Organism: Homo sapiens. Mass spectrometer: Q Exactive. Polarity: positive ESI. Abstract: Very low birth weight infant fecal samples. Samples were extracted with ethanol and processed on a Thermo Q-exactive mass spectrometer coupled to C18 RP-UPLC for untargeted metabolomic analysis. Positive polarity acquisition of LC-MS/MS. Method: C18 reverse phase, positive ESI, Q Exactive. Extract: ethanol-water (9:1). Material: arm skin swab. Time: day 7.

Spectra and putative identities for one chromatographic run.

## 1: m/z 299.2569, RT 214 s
280.263 | 623; 109.101 | 624 C8H13+; 107.049 | 805 C7H7O+; 99.080 | 831 C6H11O+; 97.101 | 999 C7H13+; 95.086 | 931 C7H11+; 93.070 | 469 C7H9+; 83.086 | 923 C6H11+; 81.070 | 818 C6H9+; 71.086 | 652 C5H11+; 71.049 | 482 C4H7O+; 69.070 | 963 C5H9+; 57.070 | 442 C4H9+; 55.055 | 441 C4H7+
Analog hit: FA 18:1 | [M+H]+ | delta +15.9949 | +O. So [M+H]+ of C18H34O3. The link is tentative.

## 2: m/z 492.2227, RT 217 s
193.086 | 195 C11H13O3+; 164.079 | 38; 163.075 | 356 C10H11O2+; 150.063 | 84; 149.060 | 999 C9H9O2+; 149.023 | 149 C8H5O3+; 117.091 | 199 C6H13O2+; 105.033 | 212 C7H5O+; 89.060 | 57 C4H9O2+; 59.050 | 357 C3H7O+
Likely formula C25H30O9 ([M+NH4]+, ion C25H34NO9+). Class: Benzene and substituted derivatives.

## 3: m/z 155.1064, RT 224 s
137.096 | 41 C9H13O+; 113.964 | 63; 111.080 | 50 C7H11O+; 110.104 | 47; 109.101 | 424 C8H13+; 95.086 | 94 C7H11+; 91.054 | 45 C7H7+; 83.086 | 75 C6H11+; 81.070 | 162 C6H9+; 71.049 | 47 C4H7O+; 68.058 | 60; 67.055 | 999 C5H7+; 59.050 | 49 C3H7O+; 55.055 | 123 C4H7+
The ion is C9H15O2+.

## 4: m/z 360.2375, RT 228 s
325.201 | 710 C18H29O5+; 227.128 | 519 C12H19O4+; 209.154 | 445 C13H21O2+; 189.112 | 585 C9H17O4+; 179.070 | 559 C10H11O3+; 163.075 | 696 C10H11O2+; 155.107 | 614 C9H15O2+; 151.112 | 478 C10H15O+; 133.101 | 500 C10H13+; 125.096 | 706; 121.028 | 445 C7H5O2+; 109.101 | 999 C8H13+; 105.034 | 438 C7H5O+; 95.086 | 518 C7H11+
The ion is C18H34NO6+.

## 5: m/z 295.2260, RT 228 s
295.226 | 353 C18H31O3+ (precursor); 277.216 | 999 C18H29O2+; 125.096 | 458; 121.101 | 355 C9H13+; 109.101 | 514 C8H13+; 107.086 | 470 C8H11+; 97.101 | 533 C7H13+; 95.086 | 547 C7H11+; 93.070 | 694 C7H9+; 83.086 | 352 C6H11+; 81.070 | 777 C6H9+; 71.086 | 424 C5H11+; 69.070 | 357 C5H9+; 67.055 | 795 C5H7+
The ion is C18H31O3+.

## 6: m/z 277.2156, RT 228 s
277.216 | 999 C18H29O2+ (precursor); 149.132 | 206 C11H17+; 135.117 | 299 C10H15+; 133.101 | 182 C10H13+; 121.101 | 267 C9H13+; 119.086 | 179 C9H11+; 109.101 | 207 C8H13+; 107.086 | 341 C8H11+; 95.086 | 247 C7H11+; 93.070 | 492 C7H9+; 81.070 | 313 C6H9+; 79.054 | 232 C6H7+; 69.070 | 197 C5H9+; 67.055 | 259 C5H7+
The ion is C18H29O2+.

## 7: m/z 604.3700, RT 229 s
399.239 | 240 C21H35O7+; 245.138 | 238 C12H21O5+; 227.128 | 999 C12H19O4+; 213.112 | 310 C11H17O4+; 189.112 | 410 C9H17O4+; 125.096 | 596; 109.101 | 258 C8H13+; 107.086 | 228 C8H11+; 97.101 | 332 C7H13+; 95.086 | 227 C7H11+; 93.070 | 180 C7H9+; 83.086 | 234 C6H11+; 81.070 | 258 C6H9+; 59.050 | 206 C3H7O+
Likely formula C30H50O11 ([M+NH4]+, ion C30H54NO11+). Class: Glycerolipids.

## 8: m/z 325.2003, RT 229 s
291.195 | 717; 151.112 | 617 C10H15O+; 133.101 | 671 C10H13+; 125.096 | 759; 121.101 | 323 C9H13+; 119.086 | 319 C9H11+; 109.101 | 999 C8H13+; 107.086 | 408 C8H11+; 99.080 | 601 C6H11O+; 95.086 | 655 C7H11+; 93.070 | 398 C7H9+; 81.070 | 526 C6H9+; 71.086 | 506 C5H11+; 67.055 | 408 C5H7+
The ion is C18H29O5+.

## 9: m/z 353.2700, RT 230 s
261.221 | 369 C18H29O+; 243.211 | 166 C18H27+; 149.133 | 158 C11H17+; 135.117 | 172 C10H15+; 121.101 | 193 C9H13+; 109.101 | 169 C8H13+; 107.085 | 187 C8H11+; 103.075 | 999 C5H11O2+; 95.086 | 331 C7H11+; 93.070 | 210 C7H9+; 81.070 | 338 C6H9+; 79.054 | 113 C6H7+; 67.055 | 225 C5H7+; 59.050 | 170 C3H7O+
Likely formula C21H36O4 ([M+H]+, ion C21H37O4+).

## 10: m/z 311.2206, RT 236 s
294.214 | 220; 293.211 | 999 C18H29O3+; 275.200 | 159 C18H27O2+; 151.112 | 104 C10H15O+; 125.096 | 155; 109.101 | 104 C8H13+; 107.086 | 102 C8H11+; 99.080 | 119 C6H11O+; 95.086 | 148 C7H11+; 93.070 | 110 C7H9+; 81.070 | 165 C6H9+; 71.086 | 130 C5H11+; 69.070 | 87 C5H9+; 67.055 | 95 C5H7+
The ion is C18H31O4+.

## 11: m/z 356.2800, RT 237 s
356.280 | 921 C20H38NO4+ (precursor); 296.258 | 427 C18H34NO2+; 142.159 | 400 C9H20N+; 130.050 | 693 C5H8NO3+; 128.143 | 616 C8H18N+; 121.101 | 499 C9H13+; 109.101 | 737 C8H13+; 107.086 | 365 C8H11+; 95.086 | 999 C7H11+; 93.070 | 478 C7H9+; 83.086 | 362 C6H11+; 81.070 | 901 C6H9+; 69.070 | 454 C5H9+; 67.055 | 541 C5H7+
The ion is C20H38NO4+.

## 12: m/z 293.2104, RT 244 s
293.210 | 957 C18H29O3+ (precursor); 275.200 | 539 C18H27O2+; 194.126 | 409; 177.127 | 277 C12H17O+; 151.112 | 510 C10H15O+; 149.096 | 285 C10H13O+; 125.096 | 999; 95.085 | 307 C7H11+; 95.049 | 420 C6H7O+; 93.070 | 281 C7H9+; 81.070 | 421 C6H9+; 67.055 | 267 C5H7+; 55.055 | 316 C4H7+; 55.018 | 429 C3H3O+
The ion is C18H29O3+. Class: Fatty Acyls.

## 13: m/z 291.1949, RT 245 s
291.195 | 520 C18H27O3+ (precursor); 245.190 | 212 C17H25O+; 193.122 | 539 C12H17O2+; 179.107 | 148 C11H15O2+; 171.102 | 207 C9H15O3+; 165.091 | 999 C10H13O2+; 135.080 | 144 C9H11O+; 125.096 | 123; 109.101 | 183 C8H13+; 107.086 | 262 C8H11+; 93.070 | 184 C7H9+; 79.054 | 140 C6H7+; 71.086 | 176 C5H11+; 67.055 | 246 C5H7+
The ion is C18H27O3+.

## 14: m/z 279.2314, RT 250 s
279.231 | 217 C18H31O2+ (precursor); 173.132 | 118; 137.132 | 160 C10H17+; 135.117 | 75 C10H15+; 123.117 | 225 C9H15+; 121.101 | 94 C9H13+; 109.101 | 368 C8H13+; 107.086 | 101 C8H11+; 95.086 | 999 C7H11+; 93.070 | 90 C7H9+; 83.086 | 70 C6H11+; 81.070 | 975 C6H9+; 69.070 | 86 C5H9+; 67.055 | 676 C5H7+
The ion is C18H31O2+. Class: Fatty Acyls.

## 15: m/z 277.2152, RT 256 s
277.216 | 999 C18H29O2+ (precursor); 179.143 | 497 C12H19O+; 161.133 | 227 C12H17+; 149.132 | 281 C11H17+; 135.117 | 599 C10H15+; 121.101 | 515 C9H13+; 107.086 | 570 C8H11+; 95.086 | 396 C7H11+; 93.070 | 964 C7H9+; 81.070 | 540 C6H9+; 79.054 | 444 C6H7+; 71.086 | 402 C5H11+; 69.070 | 222 C5H9+; 67.055 | 325 C5H7+
The ion is C18H29O2+.

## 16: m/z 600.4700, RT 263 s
447.346 | 40; 177.112 | 181 C8H17O4+; 133.086 | 625 C6H13O3+; 117.091 | 71 C6H13O2+; 111.117 | 52 C8H15+; 99.117 | 67 C7H15+; 97.101 | 60 C7H13+; 89.060 | 999 C4H9O2+; 87.044 | 77 C4H7O2+; 85.101 | 300 C6H13+; 73.065 | 61 C4H9O+; 71.086 | 370 C5H11+; 69.070 | 42 C5H9+; 57.070 | 444 C4H9+
[M+NH4]+ of Polidocanol (C30H62O10); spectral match. CCCCCCCCCCCCOCCOCCOCCOCCOCCOCCOCCOCCOCCO Chain isomers are possible. Class: Organic oxygen compounds / Organooxygen compounds.

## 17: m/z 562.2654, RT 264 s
365.160 | 59 C19H25O7+; 193.086 | 139 C11H13O3+; 164.079 | 96; 163.075 | 999 C10H11O2+; 150.063 | 68; 149.060 | 806 C9H9O2+; 127.075 | 51 C7H11O2+; 105.034 | 387 C7H5O+
Likely formula C29H36O10 ([M+NH4]+, ion C29H40NO10+). Class: Benzene and substituted derivatives.

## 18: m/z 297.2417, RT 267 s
279.231 | 375 C18H31O2+; 183.138 | 500 C11H19O2+; 170.126 | 116; 169.122 | 999 C10H17O2+; 135.117 | 126 C10H15+; 127.112 | 159 C8H15O+; 123.117 | 278 C9H15+; 121.101 | 110 C9H13+; 109.101 | 475 C8H13+; 95.086 | 609 C7H11+; 81.070 | 658 C6H9+; 69.070 | 137 C5H9+; 67.055 | 423 C5H7+; 57.070 | 356 C4H9+
The ion is C18H33O3+.

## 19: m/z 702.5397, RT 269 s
447.347 | 41; 177.112 | 179 C8H17O4+; 133.086 | 602 C6H13O3+; 131.070 | 39; 117.091 | 86 C6H13O2+; 111.117 | 42 C8H15+; 97.101 | 47 C7H13+; 89.060 | 999 C4H9O2+; 87.044 | 124 C4H7O2+; 85.101 | 276 C6H13+; 73.065 | 69 C4H9O+; 71.086 | 451 C5H11+; 69.070 | 67 C5H9+; 57.070 | 452 C4H9+
Likely formula C35H72O12 ([M+NH4]+, ion C35H76NO12+).
Structure candidates for C35H72O12 [M+NH4]+, most likely first: 30% CCCCCCCCCCCCCOCCOCCOCCOCCOCCOCCOCCOCCOCCOCCOCCO; 8% CC(C)CCCCCCCCCCOCCOCCOCCOCCOCCOCCOCCOCCOCCOCCOCCO; 62% something else

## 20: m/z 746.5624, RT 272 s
221.138 | 36; 177.112 | 168 C8H17O4+; 133.086 | 574 C6H13O3+; 131.070 | 34; 117.091 | 95 C6H13O2+; 111.117 | 44 C8H15+; 99.117 | 38; 89.060 | 999 C4H9O2+; 87.044 | 125 C4H7O2+; 85.101 | 254 C6H13+; 73.065 | 81 C4H9O+; 71.086 | 392 C5H11+; 69.070 | 56 C5H9+; 57.070 | 404 C4H9+
Likely formula C37H76O13 ([M+NH4]+, ion C37H80NO13+). Class: Organooxygen compounds.
Structure candidates for C37H76O13 [M+NH4]+, most likely first: 30% CCCCCCCCCCCCCOCCOCCOCCOCCOCCOCCOCCOCCOCCOCCOCCOCCO; 6% CC(C)CCCCCCCCCCOCCOCCOCCOCCOCCOCCOCCOCCOCCOCCOCCOCCO; 64% something else
